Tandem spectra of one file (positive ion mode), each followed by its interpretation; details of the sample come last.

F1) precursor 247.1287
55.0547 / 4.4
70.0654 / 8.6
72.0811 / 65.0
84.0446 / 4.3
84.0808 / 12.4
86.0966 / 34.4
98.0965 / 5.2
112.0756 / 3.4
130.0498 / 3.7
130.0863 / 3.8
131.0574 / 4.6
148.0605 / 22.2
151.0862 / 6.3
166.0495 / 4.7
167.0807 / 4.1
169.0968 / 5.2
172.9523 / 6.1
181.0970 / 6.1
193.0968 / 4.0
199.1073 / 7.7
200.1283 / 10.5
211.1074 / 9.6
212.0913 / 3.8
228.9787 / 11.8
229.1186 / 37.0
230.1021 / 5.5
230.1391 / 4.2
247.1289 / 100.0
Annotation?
Likely formula C10H18N2O5 ([M+H]+, ion C10H19N2O5+). Likely class: Carboxylic acids and derivatives. Observed at 0.3 min.
Peaks:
- 247.1289 C10H19N2O5+ precursor
- 230.1021 C10H16NO5+ (NH3 lost)
- 229.1186 C10H17N2O4+ (H2O lost)
- 212.0913 C10H14NO4+ (H2O + NH3 lost)
- 211.1074 C10H15N2O3+ (2 H2O lost)
- 199.1073 C9H15N2O3+ (CH4O2 lost)
- 193.0968 C10H13N2O2+ (3 H2O lost)
- 181.0970 C9H13N2O2+ (CH6O3 lost)
- 169.0968 C8H13N2O2+ (C2H6O3 lost)
- 167.0807 C8H11N2O2+ (C2H8O3 lost)
- 166.0495 C8H8NO3+ (C2H11NO2 lost)
- 151.0862 C8H11N2O+ (C2H8O4 lost)
- 148.0605 C5H10NO4+ (C5H9NO lost)
- 130.0863 C6H12NO2+
- 130.0498 C5H8NO3+
- 112.0756 C6H10NO+
- 98.0965 C6H12N+
- 86.0966 C5H12N+
- 84.0808 C5H10N+
- 84.0446 C4H6NO+
- 72.0811 C4H10N+
- 70.0654 C4H8N+
- 55.0547 C4H7+

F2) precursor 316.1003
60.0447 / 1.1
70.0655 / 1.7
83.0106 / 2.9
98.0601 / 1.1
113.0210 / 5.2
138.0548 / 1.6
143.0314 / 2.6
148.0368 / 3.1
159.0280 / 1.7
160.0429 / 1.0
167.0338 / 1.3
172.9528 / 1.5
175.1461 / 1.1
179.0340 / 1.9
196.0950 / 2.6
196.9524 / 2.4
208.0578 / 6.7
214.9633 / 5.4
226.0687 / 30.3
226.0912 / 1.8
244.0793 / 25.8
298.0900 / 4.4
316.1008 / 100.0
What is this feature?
Formula C11H19NO8, ion [M+Na]+. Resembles N-Acetylmuramic Acid (CC(=O)NC1C(O)OC(CO)C(O)C1OC(C)C(=O)O) but not peak for peak; possibly an isomer. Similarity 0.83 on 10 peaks. Observed at 0.4 min.
Peaks:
- 316.1008 C11H19NNaO8+ precursor
- 298.0900 C11H17NNaO7+ (H2O lost)
- 244.0793 C8H15NNaO6+ (C3H4O2 lost)
- 226.0687 C8H13NNaO5+ (C3H6O3 lost)
- 208.0578 C8H11NNaO4+
- 167.0338 C8H7O4+
- 148.0368 C6H7NNaO2+
- 143.0314 C4H8NaO4+
- 138.0548 C7H8NO2+
- 113.0210 C3H6NaO3+
- 83.0106 C2H4NaO2+
- 60.0447 C2H6NO+

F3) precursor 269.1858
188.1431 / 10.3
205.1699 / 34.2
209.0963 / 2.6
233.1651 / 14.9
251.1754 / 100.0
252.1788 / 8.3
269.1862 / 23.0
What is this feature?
Composition C14H25N2O3+; not identified further. Observed at 2.9 min.
Peaks:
- 269.1862 C14H25N2O3+ precursor
- 251.1754 C14H23N2O2+ (H2O lost)
- 233.1651 C14H21N2O+ (2 H2O lost)
- 205.1699 C13H21N2+ (CH2O2 + H2O lost)
- 188.1431 C13H18N+ (CH7NO3 lost)

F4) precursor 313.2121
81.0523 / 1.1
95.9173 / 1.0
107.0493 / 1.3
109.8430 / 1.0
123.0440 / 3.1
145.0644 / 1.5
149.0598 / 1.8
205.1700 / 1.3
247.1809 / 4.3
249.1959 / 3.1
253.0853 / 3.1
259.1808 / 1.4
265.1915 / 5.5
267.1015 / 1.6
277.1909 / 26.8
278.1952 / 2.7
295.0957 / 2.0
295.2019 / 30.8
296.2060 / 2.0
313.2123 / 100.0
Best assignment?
Likely formula C16H28N2O4 ([M+H]+, ion C16H29N2O4+). Observed at 2.9 min.
Peaks:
- 313.2123 C16H29N2O4+ precursor
- 295.2019 C16H27N2O3+ (H2O lost)
- 277.1909 C16H25N2O2+ (2 H2O lost)
- 265.1915 C15H25N2O2+ (CH4O2 lost)
- 259.1808 C16H23N2O+ (3 H2O lost)
- 249.1959 C15H25N2O+ (CH2O2 + H2O lost)
- 247.1809 C15H23N2O+ (CH6O3 lost)
- 205.1700 C13H21N2+
- 149.0598 C9H9O2+
- 145.0644 C10H9O+
- 123.0440 C7H7O2+
- 107.0493 C7H7O+
Candidates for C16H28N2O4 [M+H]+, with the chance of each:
- 0.18 CCCCCCCCc1cn2c(n1)C(O)C(O)C(O)C2CO
- 0.08 3-[3,5,6-tris(3-hydroxypropyl)pyrazin-2-yl]propan-1-ol, OCCCc1nc(CCCO)c(CCCO)nc1CCCO
- 0.04 3-[3,5,6-tris(3-hydroxypropyl)pyridazin-4-yl]propan-1-ol, OCCCc1nnc(CCCO)c(CCCO)c1CCCO
- 0.70 none of these

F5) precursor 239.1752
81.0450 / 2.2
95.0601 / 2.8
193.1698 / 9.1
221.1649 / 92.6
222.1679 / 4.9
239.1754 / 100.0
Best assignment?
Likely formula C13H22N2O2 ([M+H]+, ion C13H23N2O2+). Observed at 3.0 min.
Peaks:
- 239.1754 C13H23N2O2+ precursor
- 221.1649 C13H21N2O+ (H2O lost)
- 193.1698 C12H21N2+ (CH2O2 lost)
Candidates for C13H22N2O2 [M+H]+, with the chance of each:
- 0.46 10-(1H-imidazol-5-yl)decanoic acid, O=C(O)CCCCCCCCCc1cnc[nH]1
- 0.54 none of these

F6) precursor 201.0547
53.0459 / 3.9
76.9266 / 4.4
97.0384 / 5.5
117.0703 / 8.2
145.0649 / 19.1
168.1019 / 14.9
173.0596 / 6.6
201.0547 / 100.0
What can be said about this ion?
Composition C12H9O3+; not identified further. Observed at 3.1 min.
Peaks:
- 201.0547 C12H9O3+ precursor
- 173.0596 C11H9O2+ (CO lost)
- 145.0649 C10H9O+ (C2O2 lost)
- 117.0703 C9H9+ (C3O3 lost)

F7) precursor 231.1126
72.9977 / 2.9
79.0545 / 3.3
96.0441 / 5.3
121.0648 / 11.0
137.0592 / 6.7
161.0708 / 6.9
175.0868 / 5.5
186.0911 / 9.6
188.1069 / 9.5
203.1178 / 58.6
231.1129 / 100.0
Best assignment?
Composition C13H15N2O2+; not identified further. Observed at 3.7 min.
Peaks:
- 231.1129 C13H15N2O2+ precursor
- 203.1178 C12H15N2O+ (CO lost)
- 188.1069 C12H14NO+ (HNCO lost)
- 186.0911 C12H12NO+ (CH3NO lost)
- 175.0868 C10H11N2O+ (C3H4O lost)
- 161.0708 C9H9N2O+ (C4H6O lost)
- 137.0592 C8H9O2+ (C5H6N2 lost)
- 121.0648 C8H9O+
- 96.0441 C5H6NO+
- 79.0545 C6H7+

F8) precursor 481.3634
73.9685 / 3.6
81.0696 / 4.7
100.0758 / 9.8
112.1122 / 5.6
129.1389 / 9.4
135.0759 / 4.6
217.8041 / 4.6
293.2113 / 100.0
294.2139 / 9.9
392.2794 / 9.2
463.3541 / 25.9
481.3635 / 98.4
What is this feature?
Ion formula probably C27H49N2O5+. Observed at 4.4 min.
Peaks:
- 481.3635 C27H49N2O5+ precursor
- 463.3541 C27H47N2O4+ (H2O lost)
- 392.2794 C23H38NO4+ (C4H11NO lost)
- 293.2113 C18H29O3+
- 135.0759 C4H11N2O3+
- 129.1389 C7H17N2+
- 112.1122 C7H14N+
- 100.0758 C5H10NO+
- 81.0696 C6H9+

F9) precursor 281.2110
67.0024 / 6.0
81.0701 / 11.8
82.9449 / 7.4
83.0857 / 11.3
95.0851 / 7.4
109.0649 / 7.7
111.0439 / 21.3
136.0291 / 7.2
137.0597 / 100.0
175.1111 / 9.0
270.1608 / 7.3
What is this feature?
Composition C17H29O3+; not identified further. Observed at 6.0 min.
Peaks:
- 137.0597 C8H9O2+
- 111.0439 C6H7O2+
- 109.0649 C7H9O+
- 95.0851 C7H11+
- 83.0857 C6H11+
- 81.0701 C6H9+

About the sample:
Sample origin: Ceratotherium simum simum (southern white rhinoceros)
MS platform: Q Exactive
Material: feces
Health: healthy
Extract: methanol-water (1:1)
Method: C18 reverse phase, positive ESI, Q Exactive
Sex: female
Project: SD Zoo - Rhino fecal samples 2019
Keywords: Rhino, fecal
Accession: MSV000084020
